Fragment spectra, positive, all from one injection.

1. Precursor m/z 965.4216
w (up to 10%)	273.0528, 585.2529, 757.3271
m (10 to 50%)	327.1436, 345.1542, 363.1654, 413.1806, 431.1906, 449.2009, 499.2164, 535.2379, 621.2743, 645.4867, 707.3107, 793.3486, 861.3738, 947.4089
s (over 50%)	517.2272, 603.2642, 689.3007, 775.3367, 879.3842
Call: Unassigned. Elutes at 1250 s.

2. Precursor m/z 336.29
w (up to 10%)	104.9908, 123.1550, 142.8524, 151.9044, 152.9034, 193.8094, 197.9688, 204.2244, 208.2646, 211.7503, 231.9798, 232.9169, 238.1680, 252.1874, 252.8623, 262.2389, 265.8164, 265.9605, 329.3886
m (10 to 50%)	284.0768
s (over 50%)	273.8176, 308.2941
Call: Unknown. Elutes at 1897 s.

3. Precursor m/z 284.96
w (up to 10%)	98.9842, 193.1584, 223.1124, 223.9714, 231.2104, 248.9842 [C6H12Cl2O4P+ (HCl lost)], 249.2208, 250.2244, 252.1418, 268.2345, 273.0507, 273.8170
m (10 to 50%)	124.9998, 160.9763, 186.9918, 267.2313
s (over 50%)	222.9683
Call: [M+H]+, C6H12Cl3O4P, O=P(OCCCl)(OCCCl)OCCCl, Tris(2-chloroethyl) phosphate [level 2]. (Organic phosphoric acids and derivatives). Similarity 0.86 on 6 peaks. Elutes at 1231 s.

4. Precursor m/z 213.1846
w (up to 10%)	81.0700, 95.0856 [C7H11+], 97.1013 [C7H13+], 111.0805, 121.1012, 125.0962 [C8H13O+ (C5H12O lost)], 129.0910 [C7H13O2+ (piece *CCC1CCCC(=O)O1)], 129.1275, 135.1169 [C10H15+ (C3H10O2 lost)], 139.1118 [C9H15O+ (C4H10O lost)], 143.1067 [C8H15O2+ (piece *CCCC1CCCC(=O)O1)], 157.1223 [C9H17O2+ (piece *CCCCC1CCCC(=O)O1)], 196.1772
m (10 to 50%)	213.1847 [C13H25O2+ (precursor)]
s (over 50%)	177.1636 [C13H21+ (2 H2O lost)], 195.1739 [C13H23O+ (H2O lost)]
Call: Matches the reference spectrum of delta-Tridecalactone. Formula C13H24O2, ion [M+H]+, structure CCCCCCCCC1CCCC(=O)O1. (Lactones). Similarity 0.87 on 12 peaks. Elutes at 947 s.

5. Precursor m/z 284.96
w (up to 10%)	98.9842, 199.2273, 223.1145, 223.9715, 248.9844 [C6H12Cl2O4P+ (HCl lost)], 266.2199, 266.2562, 273.0510, 273.8185
m (10 to 50%)	125.0000, 160.9766, 186.9922
s (over 50%)	222.9687
Call: [M+H]+, C6H12Cl3O4P, O=P(OCCCl)(OCCCl)OCCCl, Tris(2-chloroethyl) phosphate [level 2]. Compound class: Organic acids and derivatives / Organic phosphoric acids and derivatives. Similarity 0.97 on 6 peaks. Elutes at 1447 s.

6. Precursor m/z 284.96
w (up to 10%)	98.9843, 223.1128, 223.9723, 248.9841 [C6H12Cl2O4P+ (HCl lost)], 273.8181
m (10 to 50%)	124.9999, 160.9765, 186.9920
s (over 50%)	222.9685
Call: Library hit: Tris(2-chloroethyl) phosphate; C6H12Cl3O4P; [M+H]+; O=P(OCCCl)(OCCCl)OCCCl. Stereochemistry is not determined. Belongs to Organic acids and derivatives > Organic phosphoric acids and derivatives. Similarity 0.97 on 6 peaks. Elutes at 1219 s.

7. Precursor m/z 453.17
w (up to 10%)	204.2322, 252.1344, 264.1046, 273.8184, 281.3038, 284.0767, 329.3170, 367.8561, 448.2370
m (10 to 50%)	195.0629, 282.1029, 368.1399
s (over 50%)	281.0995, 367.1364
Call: Not annotated. Elutes at 1074 s.

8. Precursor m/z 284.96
w (up to 10%)	98.9843, 223.9713, 248.9847 [C6H12Cl2O4P+ (HCl lost)], 249.2212, 267.2315, 268.2357, 273.8183
m (10 to 50%)	125.0000, 160.9766, 186.9921
s (over 50%)	222.9687
Call: [M+H]+, C6H12Cl3O4P, O=P(OCCCl)(OCCCl)OCCCl, Tris(2-chloroethyl) phosphate [level 2] Isomers are not excluded. Class: Organic acids and derivatives / Organic phosphoric acids and derivatives. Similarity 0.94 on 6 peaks. Elutes at 1226 s.

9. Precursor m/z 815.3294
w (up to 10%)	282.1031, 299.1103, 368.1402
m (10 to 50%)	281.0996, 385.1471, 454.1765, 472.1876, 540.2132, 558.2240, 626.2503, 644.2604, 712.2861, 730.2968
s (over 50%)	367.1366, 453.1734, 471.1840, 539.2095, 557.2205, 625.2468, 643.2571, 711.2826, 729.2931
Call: Not annotated. Elutes at 1145 s.

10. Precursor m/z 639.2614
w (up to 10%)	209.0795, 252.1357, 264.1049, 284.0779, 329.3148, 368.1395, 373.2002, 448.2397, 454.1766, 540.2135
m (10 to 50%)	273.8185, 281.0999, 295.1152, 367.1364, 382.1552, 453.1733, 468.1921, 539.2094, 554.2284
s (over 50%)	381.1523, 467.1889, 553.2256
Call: No confident match or formula. Elutes at 1126 s.

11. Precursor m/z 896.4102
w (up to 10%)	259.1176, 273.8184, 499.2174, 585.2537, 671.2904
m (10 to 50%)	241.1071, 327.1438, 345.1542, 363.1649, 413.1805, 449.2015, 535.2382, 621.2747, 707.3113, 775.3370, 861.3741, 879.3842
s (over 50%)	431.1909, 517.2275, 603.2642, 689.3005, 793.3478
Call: Not annotated. Elutes at 1206 s.

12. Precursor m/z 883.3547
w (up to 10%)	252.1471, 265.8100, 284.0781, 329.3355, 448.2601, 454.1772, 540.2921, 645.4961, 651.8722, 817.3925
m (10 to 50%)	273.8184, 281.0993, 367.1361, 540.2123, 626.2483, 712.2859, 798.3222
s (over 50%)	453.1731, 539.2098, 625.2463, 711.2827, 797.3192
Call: Not annotated. Elutes at 1657 s.

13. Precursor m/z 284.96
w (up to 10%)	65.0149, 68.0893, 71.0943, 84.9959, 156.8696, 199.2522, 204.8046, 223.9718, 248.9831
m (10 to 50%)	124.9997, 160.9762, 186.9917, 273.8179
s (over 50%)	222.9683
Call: Tris(2-chloroethyl) phosphate, C6H12Cl3O4P, [M+H]+, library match (level 2). SMILES O=P(OCCCl)(OCCCl)OCCCl. (Organic acids and derivatives > Organic phosphoric acids and derivatives). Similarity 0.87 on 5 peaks. Elutes at 1886 s.

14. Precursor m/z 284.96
w (up to 10%)	74.0250, 110.8855, 112.1242, 139.0704, 169.8101, 203.8352, 208.1660, 222.9305, 223.9719, 247.8064, 248.9837 [C6H12Cl2O4P+ (HCl lost)], 252.1765, 274.0442, 275.7293
m (10 to 50%)	124.9998, 160.9762, 186.9917, 273.8201
s (over 50%)	222.9682
Call: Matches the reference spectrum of Tris(2-chloroethyl) phosphate. Formula C6H12Cl3O4P, ion [M+H]+, structure O=P(OCCCl)(OCCCl)OCCCl. (Organic phosphoric acids and derivatives). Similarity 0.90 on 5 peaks. Elutes at 1818 s.

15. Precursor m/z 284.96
w (up to 10%)	98.9841, 199.2192, 223.9717, 248.9838 [C6H12Cl2O4P+ (HCl lost)], 252.1400, 272.7100, 273.8184
m (10 to 50%)	124.9998, 160.9764, 186.9919
s (over 50%)	222.9684
Call: [M+H]+, C6H12Cl3O4P, O=P(OCCCl)(OCCCl)OCCCl, Tris(2-chloroethyl) phosphate [level 2]. (Organic acids and derivatives / Organic phosphoric acids and derivatives). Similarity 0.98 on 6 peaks. Elutes at 1332 s.

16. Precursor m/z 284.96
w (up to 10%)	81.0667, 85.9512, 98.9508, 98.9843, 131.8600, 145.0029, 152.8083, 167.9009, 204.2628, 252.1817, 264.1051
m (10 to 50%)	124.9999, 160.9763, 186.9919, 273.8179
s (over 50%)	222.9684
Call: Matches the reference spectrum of Tris(2-chloroethyl) phosphate. Formula C6H12Cl3O4P, ion [M+H]+, structure O=P(OCCCl)(OCCCl)OCCCl. Belongs to Organic phosphoric acids and derivatives. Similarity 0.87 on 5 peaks. Elutes at 1865 s.

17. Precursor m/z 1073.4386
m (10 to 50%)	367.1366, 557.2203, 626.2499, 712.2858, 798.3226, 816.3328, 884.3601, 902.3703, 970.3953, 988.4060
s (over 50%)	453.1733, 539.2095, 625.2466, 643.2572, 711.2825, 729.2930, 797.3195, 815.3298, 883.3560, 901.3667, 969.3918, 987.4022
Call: No annotation. Elutes at 1312 s.

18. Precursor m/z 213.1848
w (up to 10%)	81.0699, 95.0856 [C7H11+], 111.0805, 121.1012, 125.0961 [C8H13O+ (C5H12O lost)], 129.0910 [C7H13O2+ (C6H12 lost)], 129.1273, 135.1168 [C10H15+ (C3H10O2 lost)], 139.1117 [C9H15O+ (C4H10O lost)], 143.1066 [C8H15O2+ (C5H10 lost)], 157.1222 [C9H17O2+ (C4H8 lost)], 195.1350
m (10 to 50%)	213.1845 [C13H25O2+ (precursor)]
s (over 50%)	177.1635 [C13H21+ (2 H2O lost)], 195.1738 [C13H23O+ (H2O lost)]
Call: Formula C13H24O2, ion [M+H]+. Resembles delta-Tridecalactone (CCCCCCCCC1CCCC(=O)O1) but not peak for peak; possibly an isomer. Belongs to Lactones. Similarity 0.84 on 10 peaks. Elutes at 942 s.

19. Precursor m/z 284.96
w (up to 10%)	98.9844, 223.1143, 223.9718, 248.9839 [C6H12Cl2O4P+ (HCl lost)], 273.8185
m (10 to 50%)	125.0001, 160.9767, 186.9923
s (over 50%)	222.9688
Call: [M+H]+, C6H12Cl3O4P, O=P(OCCCl)(OCCCl)OCCCl, Tris(2-chloroethyl) phosphate [level 2]. Belongs to Organic acids and derivatives / Organic phosphoric acids and derivatives. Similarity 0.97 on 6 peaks. Elutes at 1327 s.

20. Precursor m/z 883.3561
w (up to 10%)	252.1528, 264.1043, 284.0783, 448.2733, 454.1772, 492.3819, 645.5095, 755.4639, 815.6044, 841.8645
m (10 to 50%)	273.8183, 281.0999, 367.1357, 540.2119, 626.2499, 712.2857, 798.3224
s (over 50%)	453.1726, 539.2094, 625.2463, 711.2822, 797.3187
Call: Unassigned. Elutes at 1386 s.

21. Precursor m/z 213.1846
w (up to 10%)	81.0700, 95.0856 [C7H11+], 111.0806, 121.1013, 125.0962 [C8H13O+ (C5H12O lost)], 129.0911 [C7H13O2+ (piece *CCC1CCCC(=O)O1)], 129.1274, 135.1169 [C10H15+ (C3H10O2 lost)], 139.1118 [C9H15O+ (C4H10O lost)], 143.1067 [C8H15O2+ (piece *CCCC1CCCC(=O)O1)], 157.1223 [C9H17O2+ (piece *CCCCC1CCCC(=O)O1)], 171.1380 [C10H19O2+ (C3H6 lost)], 196.1772
m (10 to 50%)	213.1846 [C13H25O2+ (precursor)]
s (over 50%)	177.1636 [C13H21+ (2 H2O lost)], 195.1740 [C13H23O+ (H2O lost)]
Call: delta-Tridecalactone, C13H24O2, [M+H]+, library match (level 2). SMILES C(CCCCCC)CC1CCCC(=O)O1. Belongs to Lactones. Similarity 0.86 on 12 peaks. Elutes at 945 s.

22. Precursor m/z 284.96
w (up to 10%)	98.9843, 182.1175, 223.1143, 223.9719, 231.2104, 248.9843 [C6H12Cl2O4P+ (HCl lost)], 249.2211, 266.2476, 273.8183
m (10 to 50%)	125.0000, 160.9766, 186.9922
s (over 50%)	222.9686
Call: Tris(2-chloroethyl) phosphate, C6H12Cl3O4P, [M+H]+, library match (level 2). SMILES O=P(OCCCl)(OCCCl)OCCCl. (Organic acids and derivatives / Organic phosphoric acids and derivatives). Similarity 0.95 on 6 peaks. Elutes at 954 s.

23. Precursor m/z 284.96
w (up to 10%)	72.9260, 128.1648, 217.0046, 223.9717, 248.9837 [C6H12Cl2O4P+ (HCl lost)], 262.2314, 271.8740, 271.9779, 272.7212, 272.7409, 272.7903, 272.8341, 272.8542, 272.9455, 273.0515, 273.1542, 273.2258, 273.8181
m (10 to 50%)	124.9998, 160.9763, 186.9918
s (over 50%)	222.9683
Call: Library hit: Tris(2-chloroethyl) phosphate; C6H12Cl3O4P; [M+H]+; O=P(OCCCl)(OCCCl)OCCCl. No standard was run, so an isomer is possible. (Organic phosphoric acids and derivatives). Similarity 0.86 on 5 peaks. Elutes at 1835 s.

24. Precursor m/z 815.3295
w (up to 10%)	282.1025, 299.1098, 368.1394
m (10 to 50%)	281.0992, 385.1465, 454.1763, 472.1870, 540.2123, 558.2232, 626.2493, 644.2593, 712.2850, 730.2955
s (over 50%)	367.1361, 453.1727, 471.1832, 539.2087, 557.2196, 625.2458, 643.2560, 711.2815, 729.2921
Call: Unknown. Elutes at 1143 s.

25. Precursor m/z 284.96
w (up to 10%)	98.9844, 204.2397, 223.1124, 223.9720, 248.9846 [C6H12Cl2O4P+ (HCl lost)], 252.1565, 265.9716, 266.2198, 267.2320, 273.8186
m (10 to 50%)	125.0001, 160.9768, 186.9924
s (over 50%)	222.9689
Call: Putatively Tris(2-chloroethyl) phosphate (C6H12Cl3O4P, [M+H]+): C(CCl)OP(=O)(OCCCl)OCCCl. Class: Organic acids and derivatives / Organic phosphoric acids and derivatives. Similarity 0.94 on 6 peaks. Elutes at 1421 s.

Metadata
Species named by the depositors: Bacteria
MS platform: LTQ Orbitrap
Preparation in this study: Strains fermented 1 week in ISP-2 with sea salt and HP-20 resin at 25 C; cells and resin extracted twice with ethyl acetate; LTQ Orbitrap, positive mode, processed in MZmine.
Method: LTQ Orbitrap positive mode
Material: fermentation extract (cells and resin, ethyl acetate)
Medium: ISP-2 broth with sea salt
Strain: isolate KP130
Data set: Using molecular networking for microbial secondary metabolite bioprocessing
